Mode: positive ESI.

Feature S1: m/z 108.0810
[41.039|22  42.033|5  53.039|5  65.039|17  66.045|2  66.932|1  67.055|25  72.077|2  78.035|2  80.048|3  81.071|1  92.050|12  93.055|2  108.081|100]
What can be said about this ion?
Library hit: 2,6-Dimethylpyridine; C7H9N; [M+H]+; Cc1cccc(C)n1.
Peaks:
m/z 108.081 precursor
m/z 92.050 C6H6N+ (CH4 lost)
m/z 67.055 C5H7+ (C2H3N lost)
m/z 65.039 C5H5+ (C2H5N lost)
m/z 42.033 C2H4N+ (C5H6 lost)
m/z 41.039 C3H5+ (C4H5N lost)

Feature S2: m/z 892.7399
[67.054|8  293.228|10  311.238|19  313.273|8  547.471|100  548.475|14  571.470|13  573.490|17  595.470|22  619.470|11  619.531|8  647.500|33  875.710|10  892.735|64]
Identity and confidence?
Lipid: TG 54:8 (C57H94O6, [M+NH4]+).
Peaks:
m/z 892.735 precursor
m/z 875.710 C57H95O6+ (NH3 lost)
m/z 647.500 C43H67O4+
m/z 619.470 C41H63O4+
m/z 595.470 C39H63O4+
m/z 573.490 C40H63NO+•
m/z 571.470 C37H63O4+
m/z 547.471 C35H63O4+
m/z 313.273 C19H37O3+
m/z 67.054 C5H7+

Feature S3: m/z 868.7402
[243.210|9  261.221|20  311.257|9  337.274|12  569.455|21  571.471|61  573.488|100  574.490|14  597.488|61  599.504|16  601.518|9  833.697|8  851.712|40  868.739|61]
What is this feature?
Lipid: TG 52:6 (C55H94O6, [M+NH4]+).
Peaks:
m/z 868.739 precursor
m/z 851.712 C55H95O6+ (NH3 lost)
m/z 601.518 C39H69O4+
m/z 599.504 C39H67O4+
m/z 597.488 C39H65O4+
m/z 573.488 C37H65O4+
m/z 571.471 C37H63O4+
m/z 569.455 C37H61O4+
m/z 337.274 C21H37O3+
m/z 311.257 C19H35O3+
m/z 261.221 C18H29O+
m/z 243.210 C18H27+

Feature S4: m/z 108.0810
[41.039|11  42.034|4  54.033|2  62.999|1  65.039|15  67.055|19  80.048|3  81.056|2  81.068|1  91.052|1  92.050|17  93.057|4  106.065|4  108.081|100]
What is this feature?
C7H9N, seen as [M+H]+. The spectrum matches 2,6-Dimethylpyridine, Cc1cccc(C)n1 (MSI level 2).
Peaks:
m/z 108.081 precursor
m/z 93.057 C6H7N+•
m/z 92.050 C6H6N+ (CH4 lost)
m/z 67.055 C5H7+ (C2H3N lost)
m/z 65.039 C5H5+ (C2H5N lost)
m/z 42.034 C2H4N+ (C5H6 lost)
m/z 41.039 C3H5+ (C4H5N lost)

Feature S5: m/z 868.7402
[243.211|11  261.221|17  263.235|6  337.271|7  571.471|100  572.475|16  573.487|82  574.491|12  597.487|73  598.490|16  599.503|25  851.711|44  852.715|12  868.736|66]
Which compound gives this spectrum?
Lipid: TG 52:6 (C55H94O6, [M+NH4]+).
Peaks:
m/z 868.736 precursor
m/z 851.711 C55H95O6+ (NH3 lost)
m/z 599.503 C39H67O4+
m/z 597.487 C39H65O4+
m/z 573.487 C37H65O4+
m/z 571.471 C37H63O4+
m/z 261.221 C18H29O+
m/z 243.211 C18H27+

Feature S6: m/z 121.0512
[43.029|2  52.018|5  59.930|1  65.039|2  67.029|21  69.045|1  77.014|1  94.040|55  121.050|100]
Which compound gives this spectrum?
Neutral formula C5H4N4 ([M+H]+); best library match Purine, SMILES c1ncc2nc[nH]c2n1.
Peaks:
m/z 121.050 precursor
m/z 94.040 C4H4N3+ (HCN lost)
m/z 77.014 C4HN2+ (CH4N2 lost)
m/z 67.029 C3H3N2+ (C2H2N2 lost)
m/z 52.018 C3H2N+ (C2H3N3 lost)

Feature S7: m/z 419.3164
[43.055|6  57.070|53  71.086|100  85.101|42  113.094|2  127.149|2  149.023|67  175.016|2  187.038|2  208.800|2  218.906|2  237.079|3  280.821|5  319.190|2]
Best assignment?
[M+H]+ of Bis(3,5,5-trimethylhexyl) phthalate (C26H42O4); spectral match. CC(CCOC(=O)c1ccccc1C(=O)OCCC(C)CC(C)(C)C)CC(C)(C)C Could also be Maxacalcitol (C=C1C(=CC=C2CCCC3(C)C2CCC3C(C)OCCC(C)(C)O)CC(O)CC1O).
Peaks:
m/z 149.023 C8H5O3+
m/z 127.149 C9H19+
m/z 85.101 C6H13+
m/z 71.086 C5H11+
m/z 57.070 C4H9+

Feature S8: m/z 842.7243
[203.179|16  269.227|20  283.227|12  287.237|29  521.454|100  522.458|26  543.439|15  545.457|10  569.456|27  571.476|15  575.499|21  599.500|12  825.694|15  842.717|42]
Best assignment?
Lipid: TG 50:5 (C53H92O6, [M+NH4]+). Sum composition; the individual chains are not resolved.
Peaks:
m/z 842.717 precursor
m/z 825.694 C53H93O6+ (NH3 lost)
m/z 569.456 C37H61O4+
m/z 545.457 C35H61O4+
m/z 543.439 C35H59O4+
m/z 521.454 C33H61O4+
m/z 287.237 C20H31O+
m/z 283.227 C17H31O3+
m/z 203.179 C15H23+

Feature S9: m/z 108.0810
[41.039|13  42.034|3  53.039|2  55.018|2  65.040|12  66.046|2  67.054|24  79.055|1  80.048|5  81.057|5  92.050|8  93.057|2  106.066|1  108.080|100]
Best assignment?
[M+H]+, C7H9N, Cc1cccc(C)n1, 2,6-Dimethylpyridine [level 2].
Peaks:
m/z 108.080 precursor
m/z 92.050 C6H6N+ (CH4 lost)
m/z 79.055 C6H7+ (CH3N lost)
m/z 67.054 C5H7+ (C2H3N lost)
m/z 42.034 C2H4N+ (C5H6 lost)
m/z 41.039 C3H5+ (C4H5N lost)

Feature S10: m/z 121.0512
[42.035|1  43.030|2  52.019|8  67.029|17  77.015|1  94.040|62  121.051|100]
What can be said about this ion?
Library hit: Purine; C5H4N4; [M+H]+; c1ncc2nc[nH]c2n1.
Peaks:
m/z 121.051 precursor
m/z 94.040 C4H4N3+ (HCN lost)
m/z 67.029 C3H3N2+ (C2H2N2 lost)
m/z 52.019 C3H2N+ (C2H3N3 lost)

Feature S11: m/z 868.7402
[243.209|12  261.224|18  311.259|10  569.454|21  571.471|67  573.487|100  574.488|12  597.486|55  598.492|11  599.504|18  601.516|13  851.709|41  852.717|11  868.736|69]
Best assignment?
Lipid: TG 52:6 (C55H94O6, [M+NH4]+). Sum composition; the individual chains are not resolved.
Peaks:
m/z 868.736 precursor
m/z 852.717 C55H96O6+•
m/z 851.709 C55H95O6+ (NH3 lost)
m/z 599.504 C39H67O4+
m/z 597.486 C39H65O4+
m/z 573.487 C37H65O4+
m/z 571.471 C37H63O4+
m/z 569.454 C37H61O4+

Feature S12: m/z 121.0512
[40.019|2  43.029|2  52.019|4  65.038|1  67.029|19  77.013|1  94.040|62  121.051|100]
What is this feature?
Neutral formula C5H4N4 ([M+H]+); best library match Purine, SMILES c12cncnc1[nH]cn2.
Peaks:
m/z 121.051 precursor
m/z 94.040 C4H4N3+ (HCN lost)
m/z 77.013 C4HN2+ (CH4N2 lost)
m/z 67.029 C3H3N2+ (C2H2N2 lost)
m/z 52.019 C3H2N+ (C2H3N3 lost)
m/z 40.019 C2H2N+ (C3H3N3 lost)

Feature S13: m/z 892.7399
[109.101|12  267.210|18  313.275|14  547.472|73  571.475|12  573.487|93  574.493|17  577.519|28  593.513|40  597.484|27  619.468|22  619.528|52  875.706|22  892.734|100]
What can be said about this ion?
triacylglycerol; TG 54:8; C57H94O6; [M+NH4]+.
Peaks:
m/z 892.734 precursor
m/z 619.528 C39H71O5+
m/z 593.513 C37H69O5+
m/z 577.519 C37H69O4+
m/z 573.487 C37H65O4+
m/z 571.475 C40H61NO+•
m/z 547.472 C35H63O4+
m/z 313.275 C22H35N+•
m/z 267.210 C20H27+
m/z 109.101 C8H13+

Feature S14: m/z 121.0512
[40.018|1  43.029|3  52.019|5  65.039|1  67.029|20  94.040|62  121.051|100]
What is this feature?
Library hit: Purine; C5H4N4; [M+H]+; c1ncc2nc[nH]c2n1.
Peaks:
m/z 121.051 precursor
m/z 94.040 C4H4N3+ (HCN lost)
m/z 67.029 C3H3N2+ (C2H2N2 lost)
m/z 52.019 C3H2N+ (C2H3N3 lost)
m/z 40.018 C2H2N+ (C3H3N3 lost)

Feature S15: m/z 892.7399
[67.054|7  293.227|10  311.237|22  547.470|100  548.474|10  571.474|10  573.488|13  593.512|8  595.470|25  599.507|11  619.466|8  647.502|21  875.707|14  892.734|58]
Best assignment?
Level 3: TG 54:8 | C57H94O6 | [M+NH4]+.
Peaks:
m/z 892.734 precursor
m/z 647.502 C43H67O4+
m/z 599.507 C42H65NO+•
m/z 595.470 C39H63O4+
m/z 593.512 C37H69O5+
m/z 573.488 C37H65O4+
m/z 571.474 C40H61NO+•
m/z 547.470 C35H63O4+
m/z 311.237 C22H31O+
m/z 293.227 C22H29+
m/z 67.054 C5H7+

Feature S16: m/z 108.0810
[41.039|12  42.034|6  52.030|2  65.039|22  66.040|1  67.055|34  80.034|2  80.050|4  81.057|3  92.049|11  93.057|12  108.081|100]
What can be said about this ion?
[M+H]+ of 2,6-Dimethylpyridine (C7H9N); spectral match. Cc1cccc(C)n1.
Peaks:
m/z 108.081 precursor
m/z 93.057 C6H7N+•
m/z 92.049 C6H6N+ (CH4 lost)
m/z 80.050 C5H6N+ (C2H4 lost)
m/z 67.055 C5H7+ (C2H3N lost)
m/z 65.039 C5H5+ (C2H5N lost)
m/z 42.034 C2H4N+ (C5H6 lost)
m/z 41.039 C3H5+ (C4H5N lost)

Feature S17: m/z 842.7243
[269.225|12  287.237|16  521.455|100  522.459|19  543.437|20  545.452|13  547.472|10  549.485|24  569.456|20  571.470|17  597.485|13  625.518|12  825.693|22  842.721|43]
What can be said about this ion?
[M+NH4]+ of TG 50:5, C53H92O6 (rule-based lipid annotation).
Peaks:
m/z 842.721 precursor
m/z 825.693 C53H93O6+ (NH3 lost)
m/z 625.518 C41H69O4+
m/z 571.470 C37H63O4+
m/z 569.456 C37H61O4+
m/z 547.472 C35H63O4+
m/z 521.455 C33H61O4+
m/z 287.237 C20H31O+
m/z 269.225 C20H29+

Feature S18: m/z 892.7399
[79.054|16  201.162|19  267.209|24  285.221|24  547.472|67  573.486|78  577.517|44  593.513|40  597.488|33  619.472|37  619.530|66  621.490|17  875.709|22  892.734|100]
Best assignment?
Lipid: TG 54:8 (C57H94O6, [M+NH4]+).
Peaks:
m/z 892.734 precursor
m/z 875.709 C57H95O6+ (NH3 lost)
m/z 619.530 C39H71O5+
m/z 619.472 C41H63O4+
m/z 597.488 C39H65O4+
m/z 593.513 C37H69O5+
m/z 577.517 C37H69O4+
m/z 573.486 C37H65O4+
m/z 547.472 C35H63O4+
m/z 285.221 C20H29O+
m/z 79.054 C6H7+

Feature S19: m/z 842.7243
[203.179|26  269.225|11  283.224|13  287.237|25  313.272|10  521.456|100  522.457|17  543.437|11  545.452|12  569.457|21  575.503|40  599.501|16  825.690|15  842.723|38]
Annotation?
[M+NH4]+ of TG 50:5, C53H92O6 (rule-based lipid annotation).
Peaks:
m/z 842.723 precursor
m/z 599.501 C39H67O4+
m/z 575.503 C37H67O4+
m/z 569.457 C37H61O4+
m/z 521.456 C33H61O4+
m/z 287.237 C20H31O+
m/z 269.225 C20H29+
m/z 203.179 C15H23+

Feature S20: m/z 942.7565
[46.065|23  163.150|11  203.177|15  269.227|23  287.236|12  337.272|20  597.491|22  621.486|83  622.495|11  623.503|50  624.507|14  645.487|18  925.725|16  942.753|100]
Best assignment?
Ion formula C61H100NO6+; adduct and structure open.
Peaks:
m/z 942.753 precursor
m/z 925.725 C61H97O6+ (NH3 lost)
m/z 645.487 C43H65O4+
m/z 623.503 C41H67O4+
m/z 622.495 C41H66O4+•
m/z 621.486 C41H65O4+
m/z 597.491 C42H63NO+•
m/z 287.236 C20H31O+
m/z 269.227 C20H29+

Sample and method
Sample origin: Homo sapiens
Instrument: 6545 Q-TOF LC/MS
Dose: 50 uL injection
Title: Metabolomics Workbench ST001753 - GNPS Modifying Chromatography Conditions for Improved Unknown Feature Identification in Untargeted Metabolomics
Tags: GNPS
Repository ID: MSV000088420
